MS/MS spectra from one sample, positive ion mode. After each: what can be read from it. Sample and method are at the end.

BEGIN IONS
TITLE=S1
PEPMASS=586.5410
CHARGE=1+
71.0856 4
83.0857 6 C6H11+
85.1011 5 C6H13+
95.0855 7 C7H11+
109.1014 3
239.2372 15 C16H31O+
304.3286 18
304.3719 7
313.2738 100 C19H37O3+
341.3081 3
529.2329 3
551.5044 83 C35H67O4+
END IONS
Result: Head-group and chain ions give diacylglycerol: DG 16:0_16:0, C35H68O5, [M+NH4]+. Retention time: 7.8 min.

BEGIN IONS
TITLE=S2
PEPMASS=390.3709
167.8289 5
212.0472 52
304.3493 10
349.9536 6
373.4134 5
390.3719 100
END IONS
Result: No confident match or formula. Retention time: 7.8 min.

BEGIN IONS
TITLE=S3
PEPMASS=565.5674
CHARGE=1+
281.2953 35 C18H37N2+
282.2791 100 C18H36NO+
299.3059 48 C18H39N2O+
309.3267 38 C20H41N2+
310.3105 98 C20H40NO+
327.3372 51 C20H43N2O+
565.5748 11
END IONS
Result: The ion is C36H73N2O2+. Class: Fatty Acyls. Estimated probability 1.00. Retention time: 7.8 min.

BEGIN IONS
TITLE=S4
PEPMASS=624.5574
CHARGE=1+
88.1121 100
158.9642 8
216.9228 30
226.9512 42
304.3218 4
304.3625 5
325.2738 20 C20H37O3+
327.2871 4
339.2896 25 C21H39O3+
589.5208 15 C38H69O4+
END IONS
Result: The ion is C38H74NO5+. Class: Glycerolipids. Estimated probability 0.97. Retention time: 7.8 min.

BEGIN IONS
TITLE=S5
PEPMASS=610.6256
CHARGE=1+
210.8510 49
281.2953 62 C18H37N2+
282.2796 92 C18H36NO+
299.3055 93 C18H39N2O+
304.3236 5
304.3595 16
309.3266 75 C20H41N2+
310.3103 87 C20H40NO+
327.3372 100 C20H43N2O+
355.0661 7
365.7005 4
547.5555 7 C36H71N2O+
565.5669 65 C36H73N2O2+
599.8557 4
END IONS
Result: The ion is C38H80N3O2+. Another ion of the same compound would help confirm this. Estimated probability 0.93. Retention time: 7.8 min.

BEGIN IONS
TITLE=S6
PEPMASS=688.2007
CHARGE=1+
91.0574 39 C4H11S+
167.0555 27 C5H11O6+
239.0949 26
240.0951 18
241.0930 21
301.0608 17
357.0697 48
359.0244 31
360.0278 32
361.0269 100
362.0269 50
363.0253 50
431.0858 33
433.0852 25 C12H22N2O13P+
END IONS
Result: Level 4: C21H43N3O18PS+. Retention time: 7.8 min.

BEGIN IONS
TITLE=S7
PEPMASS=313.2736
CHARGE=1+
57.0338 5 C3H5O+
57.0702 21 C4H9+
69.0700 6 C5H9+
71.0857 29 C5H11+
81.0699 10 C6H9+
83.0854 13 C6H11+
85.1014 24 C6H13+
95.0857 17 C7H11+
97.1012 5 C7H13+
109.1011 11 C8H13+
239.2365 5 C16H31O+
257.2473 5 C16H33O2+
304.3555 10
313.2738 100 C19H37O3+ precursor
END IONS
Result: The ion is C19H37O3+. Possibly formed in the source. Estimated probability 1.00. Retention time: 7.8 min.

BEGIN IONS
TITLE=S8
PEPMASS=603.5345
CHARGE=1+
67.0542 17 C5H7+
69.0700 27 C5H9+
81.0700 34 C6H9+
83.0855 39 C6H11+
95.0856 54 C7H11+
97.1015 30 C7H13+
109.1013 34 C8H13+
111.1169 15 C8H15+
121.1012 33 C9H13+
135.1173 30 C10H15+
149.1324 14 C11H17+
247.2411 11 C18H31+
265.2525 27 C18H33O+
603.5364 100 C39H71O4+ precursor
END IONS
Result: Likely formula C39H72O5 ([M+H-H2O]+, ion C39H71O4+). Class: Glycerolipids. Estimated probability 0.98. Retention time: 7.8 min.

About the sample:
Sample origin: Komagataella phaffii
Acquired on: Q Exactive HF
Study design: Lipidomics of the yeast Komagataella phaffii was used as a benchmark material to validate lipid class quantification. Six replicate data-dependent runs were acquired with two-dimensional HILIC and reverse-phase LC-MS/MS in positive ion mode. There are no experimental groups to compare.
Material: yeast cells lipid extract
Method: 2D HILIC-RP LC-MS/MS, positive mode, Q Exactive HF, data-dependent
Data set: Komagataella phaffii lipids 2D RP HILIC
Tags: yeast, RP, HILIC, lipids
Repository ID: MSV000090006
